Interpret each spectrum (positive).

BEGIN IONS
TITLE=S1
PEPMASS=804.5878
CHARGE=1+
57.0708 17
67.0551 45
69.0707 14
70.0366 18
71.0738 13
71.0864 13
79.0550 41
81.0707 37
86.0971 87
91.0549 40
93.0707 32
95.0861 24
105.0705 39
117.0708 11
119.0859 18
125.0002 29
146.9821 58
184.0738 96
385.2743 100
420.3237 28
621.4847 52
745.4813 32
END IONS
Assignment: Peaks explained: 184.0738 C5H15NO4P+, 105.0705 C8H9+, 91.0549 C7H7+, 86.0971 C5H12N+, 79.0550 C6H7+, 67.0551 C5H7+. The ion is C47H83NO7P+. Class: Glycerophospholipids. Confidence 0.99. RT = 4.5 min

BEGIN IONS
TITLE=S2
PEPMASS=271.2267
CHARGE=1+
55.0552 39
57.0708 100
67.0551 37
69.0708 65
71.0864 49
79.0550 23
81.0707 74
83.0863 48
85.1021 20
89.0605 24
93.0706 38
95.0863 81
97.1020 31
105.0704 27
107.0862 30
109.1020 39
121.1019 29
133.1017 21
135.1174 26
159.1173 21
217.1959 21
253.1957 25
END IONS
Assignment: Peaks explained: 95.0863 C7H11+, 83.0863 C6H11+, 81.0707 C6H9+, 71.0864 C5H11+, 69.0708 C5H9+, 57.0708 C4H9+. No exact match. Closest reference: MG 12:0 ([M+H-H2O]+ 257.2111), shifted by +14.0157 (+CH2). That gives C16H31O3+. Likely change: one more CH2 (methylated form or homolog). Treat the relationship as a lead only. RT = 0.1 min

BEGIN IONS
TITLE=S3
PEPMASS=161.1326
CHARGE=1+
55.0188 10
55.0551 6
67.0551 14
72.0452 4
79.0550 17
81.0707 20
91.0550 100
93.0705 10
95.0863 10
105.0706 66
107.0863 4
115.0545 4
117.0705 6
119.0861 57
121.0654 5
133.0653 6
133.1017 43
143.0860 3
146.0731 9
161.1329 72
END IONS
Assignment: Fragment formulas: 105.0706 C8H9+, 91.0550 C7H7+. The ion is C12H17+. Confidence 0.99. RT = 0.2 min

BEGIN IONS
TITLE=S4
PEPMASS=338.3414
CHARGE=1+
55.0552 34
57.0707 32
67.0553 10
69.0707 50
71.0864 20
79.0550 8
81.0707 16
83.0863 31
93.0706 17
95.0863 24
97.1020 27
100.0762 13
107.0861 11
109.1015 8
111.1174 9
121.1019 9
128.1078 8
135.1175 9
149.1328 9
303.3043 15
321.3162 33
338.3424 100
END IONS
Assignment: Fragments: 321.3162 C22H41O+, 69.0707 C5H9+, 55.0552 C4H7+. The ion is C22H44NO+. Confidence 1.00. RT = 4.1 min

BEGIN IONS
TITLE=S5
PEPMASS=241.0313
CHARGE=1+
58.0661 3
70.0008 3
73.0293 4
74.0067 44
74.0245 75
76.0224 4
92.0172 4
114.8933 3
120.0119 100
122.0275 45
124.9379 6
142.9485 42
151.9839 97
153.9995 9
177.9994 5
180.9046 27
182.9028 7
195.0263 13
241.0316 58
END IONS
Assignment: Peaks explained: 151.9839 C3H6NO2S2+, 120.0119 C3H6NO2S+. Cystine, C6H12N2O4S2, [M+H]+, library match (level 2). SMILES OC(=O)C(N)CSSCC(N)C(=O)O. RT = 0.3 min

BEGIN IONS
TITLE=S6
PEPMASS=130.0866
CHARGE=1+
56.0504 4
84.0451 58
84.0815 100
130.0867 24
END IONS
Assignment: Fragment formulas: 84.0815 C5H10N+, 84.0451 C4H6NO+. The ion is C6H12NO2+. May be an in-source fragment. Confidence 1.00. RT = 0.2 min

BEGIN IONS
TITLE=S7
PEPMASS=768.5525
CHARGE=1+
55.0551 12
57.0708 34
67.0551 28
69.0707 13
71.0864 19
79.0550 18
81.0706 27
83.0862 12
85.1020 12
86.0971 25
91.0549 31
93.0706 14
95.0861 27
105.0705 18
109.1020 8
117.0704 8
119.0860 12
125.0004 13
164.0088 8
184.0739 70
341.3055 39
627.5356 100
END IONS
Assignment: Main product ions: 627.5356 C41H71O4+, 341.3055 C21H41O3+, 184.0739 C5H15NO4P+, 57.0708 C4H9+. The ion is C43H79NO8P+. Class: Glycerophospholipids. Confidence 0.99. RT = 5.2 min

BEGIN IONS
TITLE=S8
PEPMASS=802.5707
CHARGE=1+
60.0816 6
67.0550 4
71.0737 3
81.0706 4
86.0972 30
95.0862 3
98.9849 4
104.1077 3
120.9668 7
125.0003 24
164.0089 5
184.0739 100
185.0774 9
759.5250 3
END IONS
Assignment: The ion is C45H82NNaO7P+. Class: Glycerophospholipids. Another ion of the same compound would help confirm this. Confidence 0.96. RT = 5.5 min

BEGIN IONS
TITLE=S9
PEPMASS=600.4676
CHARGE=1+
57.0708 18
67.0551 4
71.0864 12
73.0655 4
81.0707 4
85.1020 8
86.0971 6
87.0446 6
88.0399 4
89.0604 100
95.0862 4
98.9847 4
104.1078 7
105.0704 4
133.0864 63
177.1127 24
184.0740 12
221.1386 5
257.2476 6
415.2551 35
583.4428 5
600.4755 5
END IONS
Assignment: Fragment formulas: 415.2551 C18H39O10+, 177.1127 C8H17O4+, 133.0864 C6H13O3+, 89.0604 C4H9O2+. The ion is C30H66NO10+. Confidence 1.00. RT = 3.1 min

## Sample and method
Species: Mus musculus
MS platform: Q Exactive Plus
Sample metadata: latitude and longitude as deposited: 35.19 N, 97.44 W; health: influenza; material: lung tissue; treatment: influenza A virus infection; extract: methanol-water then dichloromethane-methanol; method: C8 reverse phase, positive polarity, ddMS2, Q Exactive Plus
Study: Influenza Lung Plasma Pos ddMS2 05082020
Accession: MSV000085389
